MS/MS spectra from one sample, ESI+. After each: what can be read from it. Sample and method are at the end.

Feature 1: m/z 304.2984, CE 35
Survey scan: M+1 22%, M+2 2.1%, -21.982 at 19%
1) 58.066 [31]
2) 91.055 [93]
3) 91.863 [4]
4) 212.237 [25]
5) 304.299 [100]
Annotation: Benzododecinium, CCCCCCCCCCCC[N+](C)(C)Cc1ccccc1 or a close isomer (C21H38N, [M]+). It comes off at 2.0 min.
Annotated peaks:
- 58.066: C3H8N+
- 91.055: C7H7+
- 212.237: C14H30N+ (loss of C7H8)
- 304.299: C21H38N+ (precursor)
Structure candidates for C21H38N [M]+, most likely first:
- Benzododecinium, CCCCCCCCCCCC[N+](C)(C)Cc1ccccc1 (0.97)
- none of these (0.03)

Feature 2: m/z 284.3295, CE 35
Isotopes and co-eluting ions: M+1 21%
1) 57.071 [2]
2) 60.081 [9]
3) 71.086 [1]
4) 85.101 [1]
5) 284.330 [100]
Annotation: C19H42N+; most likely C19H42N as [M]+. No structure assigned. Likely class: Organonitrogen compounds. It comes off at 2.1 min.
Annotated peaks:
- 57.071: C4H9+
- 60.081: C3H10N+
- 71.086: C5H11+
- 85.101: C6H13+
- 284.330: C19H42N+ (precursor)
Structure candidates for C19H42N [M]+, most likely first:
- cetrimonium, CCCCCCCCCCCCCCCC[N+](C)(C)C (0.14)
- none of these (0.86)

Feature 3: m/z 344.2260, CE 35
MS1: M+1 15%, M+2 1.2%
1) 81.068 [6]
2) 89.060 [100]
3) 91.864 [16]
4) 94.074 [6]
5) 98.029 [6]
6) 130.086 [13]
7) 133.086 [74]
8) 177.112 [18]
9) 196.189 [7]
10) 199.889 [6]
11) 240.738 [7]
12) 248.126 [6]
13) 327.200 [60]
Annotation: Best structure, with high confidence: heptaethylene glycol, OCCOCCOCCOCCOCCOCCOCCO (C14H30O8, [M+NH4]+). Likely class: Organooxygen compounds. It comes off at 2.2 min.
Annotated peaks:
- 89.060: C4H9O2+ from *CCOCCO
- 133.086: C6H13O3+ from *CCOCCOCCO
- 177.112: C8H17O4+ from *CCOCCOCCOCCO
- 327.200: C14H31O8+ (loss of NH3)
Structure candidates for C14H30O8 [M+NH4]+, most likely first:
- heptaethylene glycol, OCCOCCOCCOCCOCCOCCOCCO (0.93)
- none of these (0.07)

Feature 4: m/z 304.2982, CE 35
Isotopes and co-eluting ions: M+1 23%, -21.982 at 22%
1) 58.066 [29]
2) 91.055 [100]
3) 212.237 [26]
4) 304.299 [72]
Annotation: Benzododecinium, CCCCCCCCCCCC[N+](C)(C)Cc1ccccc1 or a close isomer (C21H38N, [M]+). It comes off at 2.2 min.
Annotated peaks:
- 58.066: C3H8N+
- 91.055: C7H7+
- 212.237: C14H30N+ (loss of C7H8)
- 304.299: C21H38N+ (precursor)
Structure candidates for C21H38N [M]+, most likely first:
- Benzododecinium, CCCCCCCCCCCC[N+](C)(C)Cc1ccccc1 (0.97)
- none of these (0.03)

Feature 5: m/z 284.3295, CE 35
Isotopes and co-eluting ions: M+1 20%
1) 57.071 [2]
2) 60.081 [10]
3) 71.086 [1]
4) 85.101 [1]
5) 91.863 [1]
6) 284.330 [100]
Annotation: C19H42N+; most likely C19H42N as [M]+. No structure assigned. It comes off at 2.2 min.
Annotated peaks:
- 57.071: C4H9+
- 60.081: C3H10N+
- 71.086: C5H11+
- 85.101: C6H13+
- 284.330: C19H42N+ (precursor)
Structure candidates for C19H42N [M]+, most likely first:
- cetrimonium, CCCCCCCCCCCCCCCC[N+](C)(C)C (0.14)
- none of these (0.86)

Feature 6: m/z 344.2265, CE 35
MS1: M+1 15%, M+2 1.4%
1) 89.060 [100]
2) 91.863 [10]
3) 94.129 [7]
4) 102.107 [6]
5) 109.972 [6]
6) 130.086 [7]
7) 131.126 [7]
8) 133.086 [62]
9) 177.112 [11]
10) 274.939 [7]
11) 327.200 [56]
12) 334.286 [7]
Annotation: Best structure, with high confidence: heptaethylene glycol, OCCOCCOCCOCCOCCOCCOCCO (C14H30O8, [M+NH4]+). It comes off at 2.4 min.
Annotated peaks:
- 89.060: C4H9O2+ from *CCOCCO
- 133.086: C6H13O3+ from *CCOCCOCCO
- 177.112: C8H17O4+ from *CCOCCOCCOCCO
- 327.200: C14H31O8+ (loss of NH3)
Structure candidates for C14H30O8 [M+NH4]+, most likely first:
- heptaethylene glycol, OCCOCCOCCOCCOCCOCCOCCO (0.93)
- none of these (0.07)

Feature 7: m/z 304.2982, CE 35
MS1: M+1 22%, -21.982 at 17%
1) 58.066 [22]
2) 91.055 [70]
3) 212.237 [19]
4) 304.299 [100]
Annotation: Benzododecinium, CCCCCCCCCCCC[N+](C)(C)Cc1ccccc1 or a close isomer (C21H38N, [M]+). It comes off at 2.4 min.
Annotated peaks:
- 58.066: C3H8N+
- 91.055: C7H7+
- 212.237: C14H30N+ (loss of C7H8)
- 304.299: C21H38N+ (precursor)
Structure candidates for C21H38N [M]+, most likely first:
- Benzododecinium, CCCCCCCCCCCC[N+](C)(C)Cc1ccccc1 (0.97)
- none of these (0.03)

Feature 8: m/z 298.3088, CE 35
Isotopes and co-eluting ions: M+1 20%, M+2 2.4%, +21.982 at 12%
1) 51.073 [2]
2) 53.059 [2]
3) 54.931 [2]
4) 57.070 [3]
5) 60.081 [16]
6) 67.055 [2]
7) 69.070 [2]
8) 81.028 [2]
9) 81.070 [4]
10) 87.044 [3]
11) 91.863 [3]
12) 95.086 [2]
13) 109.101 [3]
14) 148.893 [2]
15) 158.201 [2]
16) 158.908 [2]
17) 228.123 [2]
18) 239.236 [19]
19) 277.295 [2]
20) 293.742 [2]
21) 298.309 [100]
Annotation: The ion is C19H40NO+. It comes off at 2.4 min.
Annotated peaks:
- 57.070: C4H9+
- 60.081: C3H10N+
- 67.055: C5H7+
- 69.070: C5H9+
- 81.070: C6H9+
- 95.086: C7H11+
- 109.101: C8H13+
- 239.236: C16H31O+ (loss of C3H9N)
- 298.309: C19H40NO+ (precursor)
Structure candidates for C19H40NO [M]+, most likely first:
- trimethyl(5-oxohexadecyl)azanium, CCCCCCCCCCCC(=O)CCCC[N+](C)(C)C (0.13)
- CCCCCCCCCCCCC(=O)CCC[N+](C)(C)C (in silico) (0.06)
- none of these (0.81)

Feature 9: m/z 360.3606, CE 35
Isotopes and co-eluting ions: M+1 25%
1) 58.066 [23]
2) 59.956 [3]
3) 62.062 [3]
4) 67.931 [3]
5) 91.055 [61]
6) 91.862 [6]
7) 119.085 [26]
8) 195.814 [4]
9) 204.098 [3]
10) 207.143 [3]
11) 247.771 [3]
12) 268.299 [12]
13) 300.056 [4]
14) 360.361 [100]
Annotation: C25H46N+; most likely C25H46N as [M]+. No structure assigned. Likely class: Benzene and substituted derivatives. It comes off at 2.5 min.
Annotated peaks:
- 58.066: C3H8N+
- 91.055: C7H7+
- 119.085: C9H11+
- 268.299: C18H38N+ (loss of C7H8)
- 360.361: C25H46N+ (precursor)
Structure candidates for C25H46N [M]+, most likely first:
- (4-ethylphenyl)methyl-dimethyl-tetradecylazanium, CCCCCCCCCCCCCC[N+](C)(C)Cc1ccc(CC)cc1 (0.49)
- Cetalkonium, CCCCCCCCCCCCCCCC[N+](C)(C)Cc1ccccc1 (0.13)
- none of these (0.38)

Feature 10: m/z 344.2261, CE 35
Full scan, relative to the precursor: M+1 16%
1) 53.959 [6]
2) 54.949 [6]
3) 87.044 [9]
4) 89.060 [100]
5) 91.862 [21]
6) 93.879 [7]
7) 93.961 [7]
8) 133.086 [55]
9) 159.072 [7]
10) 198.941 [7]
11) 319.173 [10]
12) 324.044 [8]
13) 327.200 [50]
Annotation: Best structure, with high confidence: heptaethylene glycol, OCCOCCOCCOCCOCCOCCOCCO (C14H30O8, [M+NH4]+). Likely class: Organooxygen compounds. It comes off at 2.5 min.
Annotated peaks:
- 87.044: C4H7O2+
- 89.060: C4H9O2+ from *CCOCCO
- 133.086: C6H13O3+ from *CCOCCOCCO
- 327.200: C14H31O8+ (loss of NH3)
Structure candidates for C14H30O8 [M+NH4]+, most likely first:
- heptaethylene glycol, OCCOCCOCCOCCOCCOCCOCCO (0.91)
- none of these (0.09)

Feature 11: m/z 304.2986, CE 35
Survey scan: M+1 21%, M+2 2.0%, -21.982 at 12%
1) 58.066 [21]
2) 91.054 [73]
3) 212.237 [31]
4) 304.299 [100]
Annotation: Benzododecinium, CCCCCCCCCCCC[N+](C)(C)Cc1ccccc1 or a close isomer (C21H38N, [M]+). Likely class: Benzene and substituted derivatives. It comes off at 2.6 min.
Annotated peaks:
- 58.066: C3H8N+
- 91.054: C7H7+
- 212.237: C14H30N+ (loss of C7H8)
- 304.299: C21H38N+ (precursor)
Structure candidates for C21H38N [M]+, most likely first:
- Benzododecinium, CCCCCCCCCCCC[N+](C)(C)Cc1ccccc1 (0.97)
- none of these (0.03)

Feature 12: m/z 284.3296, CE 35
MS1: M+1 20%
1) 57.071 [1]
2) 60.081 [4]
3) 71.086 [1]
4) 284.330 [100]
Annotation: C19H42N+; most likely C19H42N as [M]+. No structure assigned. Likely class: Organonitrogen compounds. It comes off at 2.6 min.
Annotated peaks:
- 57.071: C4H9+
- 60.081: C3H10N+
- 71.086: C5H11+
- 284.330: C19H42N+ (precursor)
Structure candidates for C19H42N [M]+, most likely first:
- cetrimonium, CCCCCCCCCCCCCCCC[N+](C)(C)C (0.14)
- none of these (0.86)

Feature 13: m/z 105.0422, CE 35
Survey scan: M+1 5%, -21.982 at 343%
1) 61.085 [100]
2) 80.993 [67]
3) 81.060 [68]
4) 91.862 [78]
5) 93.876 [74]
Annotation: No annotation. It comes off at 2.6 min.

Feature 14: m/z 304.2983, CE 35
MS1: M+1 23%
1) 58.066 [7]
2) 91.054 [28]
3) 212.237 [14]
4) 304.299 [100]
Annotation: Benzododecinium, CCCCCCCCCCCC[N+](C)(C)Cc1ccccc1 or a close isomer (C21H38N, [M]+). Likely class: Benzene and substituted derivatives. It comes off at 2.7 min.
Annotated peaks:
- 58.066: C3H8N+
- 91.054: C7H7+
- 212.237: C14H30N+ (loss of C7H8)
- 304.299: C21H38N+ (precursor)
Structure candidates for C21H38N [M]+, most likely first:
- Benzododecinium, CCCCCCCCCCCC[N+](C)(C)Cc1ccccc1 (0.97)
- none of these (0.03)

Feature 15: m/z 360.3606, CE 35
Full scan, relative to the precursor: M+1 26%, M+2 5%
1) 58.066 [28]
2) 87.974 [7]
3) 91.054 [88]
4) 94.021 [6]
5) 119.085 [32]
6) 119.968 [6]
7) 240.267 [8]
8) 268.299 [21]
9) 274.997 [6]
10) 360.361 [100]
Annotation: C25H46N+; most likely C25H46N as [M]+. No structure assigned. Likely class: Benzene and substituted derivatives. It comes off at 2.7 min.
Annotated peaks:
- 58.066: C3H8N+
- 91.054: C7H7+
- 119.085: C9H11+
- 268.299: C18H38N+ (loss of C7H8)
- 360.361: C25H46N+ (precursor)
Structure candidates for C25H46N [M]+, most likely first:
- (4-ethylphenyl)methyl-dimethyl-tetradecylazanium, CCCCCCCCCCCCCC[N+](C)(C)Cc1ccc(CC)cc1 (0.49)
- Cetalkonium, CCCCCCCCCCCCCCCC[N+](C)(C)Cc1ccccc1 (0.13)
- none of these (0.38)

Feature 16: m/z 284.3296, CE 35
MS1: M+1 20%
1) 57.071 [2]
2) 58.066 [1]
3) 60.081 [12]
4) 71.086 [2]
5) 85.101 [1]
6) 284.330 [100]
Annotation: C19H42N+; most likely C19H42N as [M]+. No structure assigned. Likely class: Organonitrogen compounds. It comes off at 2.8 min.
Annotated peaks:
- 57.071: C4H9+
- 58.066: C3H8N+
- 60.081: C3H10N+
- 71.086: C5H11+
- 85.101: C6H13+
- 284.330: C19H42N+ (precursor)
Structure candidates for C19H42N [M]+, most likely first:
- cetrimonium, CCCCCCCCCCCCCCCC[N+](C)(C)C (0.14)
- none of these (0.86)

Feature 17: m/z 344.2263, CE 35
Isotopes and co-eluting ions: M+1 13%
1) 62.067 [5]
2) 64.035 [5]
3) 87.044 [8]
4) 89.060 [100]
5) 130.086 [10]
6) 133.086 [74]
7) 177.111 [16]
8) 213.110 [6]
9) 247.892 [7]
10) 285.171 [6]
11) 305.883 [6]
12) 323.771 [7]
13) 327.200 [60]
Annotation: Best structure, with high confidence: heptaethylene glycol, OCCOCCOCCOCCOCCOCCOCCO (C14H30O8, [M+NH4]+). It comes off at 2.8 min.
Annotated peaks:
- 87.044: C4H7O2+
- 89.060: C4H9O2+ from *CCOCCO
- 133.086: C6H13O3+ from *CCOCCOCCO
- 177.111: C8H17O4+ from *CCOCCOCCOCCO
- 327.200: C14H31O8+ (loss of NH3)
Structure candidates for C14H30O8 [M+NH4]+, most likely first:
- heptaethylene glycol, OCCOCCOCCOCCOCCOCCOCCO (0.94)
- none of these (0.06)

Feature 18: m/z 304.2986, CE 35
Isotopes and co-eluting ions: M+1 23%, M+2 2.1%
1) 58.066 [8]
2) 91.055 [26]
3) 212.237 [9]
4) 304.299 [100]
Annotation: Benzododecinium, CCCCCCCCCCCC[N+](C)(C)Cc1ccccc1 or a close isomer (C21H38N, [M]+). Likely class: Benzene and substituted derivatives. It comes off at 2.9 min.
Annotated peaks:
- 58.066: C3H8N+
- 91.055: C7H7+
- 212.237: C14H30N+ (loss of C7H8)
- 304.299: C21H38N+ (precursor)
Structure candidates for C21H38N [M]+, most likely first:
- Benzododecinium, CCCCCCCCCCCC[N+](C)(C)Cc1ccccc1 (0.97)
- none of these (0.03)

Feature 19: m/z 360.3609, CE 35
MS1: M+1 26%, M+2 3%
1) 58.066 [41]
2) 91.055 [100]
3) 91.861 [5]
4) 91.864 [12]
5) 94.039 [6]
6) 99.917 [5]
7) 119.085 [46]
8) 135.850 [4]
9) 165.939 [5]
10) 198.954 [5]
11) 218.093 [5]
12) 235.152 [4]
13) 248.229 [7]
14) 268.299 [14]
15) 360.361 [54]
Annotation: C25H46N+; most likely C25H46N as [M]+. No structure assigned. Likely class: Benzene and substituted derivatives. It comes off at 2.9 min.
Annotated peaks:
- 58.066: C3H8N+
- 91.055: C7H7+
- 119.085: C9H11+
- 360.361: C25H46N+ (precursor)
Structure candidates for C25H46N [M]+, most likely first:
- (4-ethylphenyl)methyl-dimethyl-tetradecylazanium, CCCCCCCCCCCCCC[N+](C)(C)Cc1ccc(CC)cc1 (0.49)
- Cetalkonium, CCCCCCCCCCCCCCCC[N+](C)(C)Cc1ccccc1 (0.13)
- none of these (0.38)

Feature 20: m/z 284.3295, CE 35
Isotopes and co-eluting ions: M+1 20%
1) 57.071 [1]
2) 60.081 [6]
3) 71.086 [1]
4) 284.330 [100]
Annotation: C19H42N+; most likely C19H42N as [M]+. No structure assigned. Likely class: Organonitrogen compounds. It comes off at 3.0 min.
Annotated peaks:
- 57.071: C4H9+
- 60.081: C3H10N+
- 71.086: C5H11+
- 284.330: C19H42N+ (precursor)
Structure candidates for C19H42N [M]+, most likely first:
- cetrimonium, CCCCCCCCCCCCCCCC[N+](C)(C)C (0.14)
- none of these (0.86)

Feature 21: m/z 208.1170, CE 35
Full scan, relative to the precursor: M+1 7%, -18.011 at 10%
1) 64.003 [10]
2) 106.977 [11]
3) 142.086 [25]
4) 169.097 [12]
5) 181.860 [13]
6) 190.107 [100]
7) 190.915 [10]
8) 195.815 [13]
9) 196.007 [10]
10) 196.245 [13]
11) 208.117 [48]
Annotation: The ion is C8H18NO5+. It comes off at 3.0 min.
Annotated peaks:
- 142.086: C7H12NO2+ (loss of CH6O3)
- 190.107: C8H16NO4+ (loss of H2O)
- 208.117: C8H18NO5+ (precursor)
Structure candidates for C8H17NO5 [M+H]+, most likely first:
- Miglitol, OCCN1CC(O)C(O)C(O)C1CO (0.29)
- 2-(ethylamino)-1,4,5,6-tetrahydroxyhexan-3-one, CCNC(CO)C(=O)C(O)C(O)CO (0.05)
- 4-(ethylamino)-2,3,5,6-tetrahydroxyhexanal, CCNC(C(O)CO)C(O)C(O)C=O (0.04)
- none of these (0.62)

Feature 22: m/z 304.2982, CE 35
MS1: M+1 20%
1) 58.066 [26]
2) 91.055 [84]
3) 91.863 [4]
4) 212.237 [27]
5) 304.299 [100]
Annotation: Benzododecinium, CCCCCCCCCCCC[N+](C)(C)Cc1ccccc1 or a close isomer (C21H38N, [M]+). Likely class: Benzene and substituted derivatives. It comes off at 3.1 min.
Annotated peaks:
- 58.066: C3H8N+
- 91.055: C7H7+
- 212.237: C14H30N+ (loss of C7H8)
- 304.299: C21H38N+ (precursor)
Structure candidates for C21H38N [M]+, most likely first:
- Benzododecinium, CCCCCCCCCCCC[N+](C)(C)Cc1ccccc1 (0.96)
- none of these (0.04)

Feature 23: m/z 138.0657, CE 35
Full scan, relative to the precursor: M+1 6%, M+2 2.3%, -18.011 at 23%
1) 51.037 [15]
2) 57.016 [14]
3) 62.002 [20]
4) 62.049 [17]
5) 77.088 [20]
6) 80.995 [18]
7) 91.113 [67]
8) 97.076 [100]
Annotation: No annotation. It comes off at 3.1 min.

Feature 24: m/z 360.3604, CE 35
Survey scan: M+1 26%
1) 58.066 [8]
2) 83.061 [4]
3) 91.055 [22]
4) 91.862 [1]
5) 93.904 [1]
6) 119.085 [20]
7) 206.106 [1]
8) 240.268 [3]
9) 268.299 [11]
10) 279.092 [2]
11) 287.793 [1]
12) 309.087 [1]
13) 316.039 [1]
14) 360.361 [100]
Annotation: C25H46N+; most likely C25H46N as [M]+. No structure assigned. Likely class: Benzene and substituted derivatives. It comes off at 3.1 min.
Annotated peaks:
- 58.066: C3H8N+
- 91.055: C7H7+
- 119.085: C9H11+
- 240.268: C16H34N+
- 268.299: C18H38N+ (loss of C7H8)
- 360.361: C25H46N+ (precursor)
Structure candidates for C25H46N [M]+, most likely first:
- (4-ethylphenyl)methyl-dimethyl-tetradecylazanium, CCCCCCCCCCCCCC[N+](C)(C)Cc1ccc(CC)cc1 (0.49)
- Cetalkonium, CCCCCCCCCCCCCCCC[N+](C)(C)Cc1ccccc1 (0.13)
- none of these (0.38)

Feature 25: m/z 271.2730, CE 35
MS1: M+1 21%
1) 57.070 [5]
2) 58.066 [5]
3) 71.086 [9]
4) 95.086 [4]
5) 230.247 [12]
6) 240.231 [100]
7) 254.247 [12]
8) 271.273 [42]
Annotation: C16H35N2O+; most likely C16H34N2O as [M+H]+. No structure assigned. It comes off at 3.1 min.
Annotated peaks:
- 57.070: C4H9+
- 58.066: C3H8N+
- 71.086: C5H11+
- 95.086: C7H11+
- 230.247: C14H32NO+ (loss of C2H3N)
- 240.231: C15H30NO+ (loss of CH5N)
- 254.247: C16H32NO+ (loss of NH3)
- 271.273: C16H35N2O+ (precursor)
Structure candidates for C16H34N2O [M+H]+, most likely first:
- N-[3-(methylamino)propyl]dodecanamide, CCCCCCCCCCCC(=O)NCCCNC (0.30)
- none of these (0.70)

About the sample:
MS platform: Thermo Q Exactive Orbitrap
Study design: Metabolite changes in the tectum of Xenopus laevis frogs were profiled after optic nerve crush injury, compared with sham surgery and uninjured controls. Tecta were collected 12 and 27 days after injury, with 3 tecta pooled per sample.
Sample: method: HILIC, positive ion mode; run type: blank
Dataset: Metabolomic analysis of Axon Regeneration in Xenopus laevis Tectum
